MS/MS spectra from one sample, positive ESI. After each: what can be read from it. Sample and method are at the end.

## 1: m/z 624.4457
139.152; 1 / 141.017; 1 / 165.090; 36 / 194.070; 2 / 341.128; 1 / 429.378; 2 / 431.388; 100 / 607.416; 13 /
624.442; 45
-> Ion C35H62NO8+, likely [M+NH4]+ of C35H58O8; structure open. Confidence 1.00. RT = 192 s.
Fragment ions: 165.090 C10H13O2+; 431.388 C29H51O2+; 624.442 C35H62NO8+ (precursor)
Ranked candidates for C35H58O8 [M+NH4]+: Cc1c(C)c2c(c(C)c1OC1OC(C(=O)O)C(O)C(O)C1O)CCC(C)(CCCC(C)CCCC(C)CCCC(C)C)O2 (in silico) 23%; none of these 77%

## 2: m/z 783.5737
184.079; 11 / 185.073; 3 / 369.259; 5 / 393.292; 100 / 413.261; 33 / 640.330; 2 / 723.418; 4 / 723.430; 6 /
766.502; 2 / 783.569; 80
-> Unknown. RT = 258 s

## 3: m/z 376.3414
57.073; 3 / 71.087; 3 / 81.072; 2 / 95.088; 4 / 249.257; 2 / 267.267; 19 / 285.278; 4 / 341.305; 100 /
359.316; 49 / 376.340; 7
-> Ion C21H46NO4+, likely [M+NH4]+ of C21H42O4; structure open. Confidence 1.00. RT = 226 s.
Fragment ions: 267.267 C18H35O+; 285.278 C18H37O2+ loss of C3H9NO2; 341.305 C21H41O3+ loss of H2O + NH3; 359.316 C21H43O4+ loss of NH3; 376.340 C21H46NO4+ (precursor)

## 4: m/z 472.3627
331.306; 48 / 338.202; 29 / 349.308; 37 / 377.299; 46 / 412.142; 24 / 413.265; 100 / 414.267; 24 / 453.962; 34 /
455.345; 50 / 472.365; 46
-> Not annotated. RT = 219 s

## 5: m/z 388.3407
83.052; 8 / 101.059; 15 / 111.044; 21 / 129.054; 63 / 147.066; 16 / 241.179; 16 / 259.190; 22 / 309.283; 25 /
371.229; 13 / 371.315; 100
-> Ion formula C22H46NO4+; adduct and structure open. Likely class: Fatty Acyls. Confidence 1.00. RT = 213 s.
Fragment ions: 101.059 C5H9O2+; 111.044 C6H7O2+; 129.054 C6H9O3+; 147.066 C6H11O4+; 259.190 C14H27O4+; 371.315 C22H43O4+ loss of NH3

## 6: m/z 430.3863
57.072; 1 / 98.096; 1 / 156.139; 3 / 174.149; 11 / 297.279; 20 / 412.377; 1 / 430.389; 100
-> Ion C25H52NO4+, likely [M+H]+ of C25H51NO4; structure open. Confidence 0.98. RT = 255 s.
Fragment ions: 98.096 C6H12N+; 156.139 C9H18NO+; 174.149 C9H20NO2+; 297.279 C19H37O2+; 412.377 C25H50NO3+ loss of H2O; 430.389 C25H52NO4+ (precursor)
Ranked candidates for C25H51NO4 [M+H]+: CCCCCCCCCCCCCCCC(=O)OC(C)CN(CC(C)O)CC(C)O (in silico) 17%; none of these 83%

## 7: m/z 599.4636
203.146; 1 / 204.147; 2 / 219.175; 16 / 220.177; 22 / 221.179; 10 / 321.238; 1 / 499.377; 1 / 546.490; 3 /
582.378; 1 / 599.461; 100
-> Unknown. RT = 193 s

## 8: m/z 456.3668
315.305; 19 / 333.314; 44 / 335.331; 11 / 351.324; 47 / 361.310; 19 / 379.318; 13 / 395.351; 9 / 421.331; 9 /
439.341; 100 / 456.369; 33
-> Ion formula C26H50NO5+; adduct and structure open. Confidence 0.99. RT = 242 s.
Fragment ions: 315.305 C23H39+; 333.314 C23H41O+; 335.331 C23H43O+; 351.324 C23H43O2+; 361.310 C24H41O2+ loss of C2H9NO3; 395.351 C25H47O3+ loss of CH3NO2; 421.331 C26H45O4+ loss of H2O + NH3; 439.341 C26H47O5+ loss of NH3; 456.369 C26H50NO5+ (precursor)

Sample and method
Organism or sample type: Homo sapiens
Study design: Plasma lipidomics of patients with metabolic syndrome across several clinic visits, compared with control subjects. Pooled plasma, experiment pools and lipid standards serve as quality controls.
Material: plasma
Time: visit 4
Clinical group: metabolic syndrome
Dataset: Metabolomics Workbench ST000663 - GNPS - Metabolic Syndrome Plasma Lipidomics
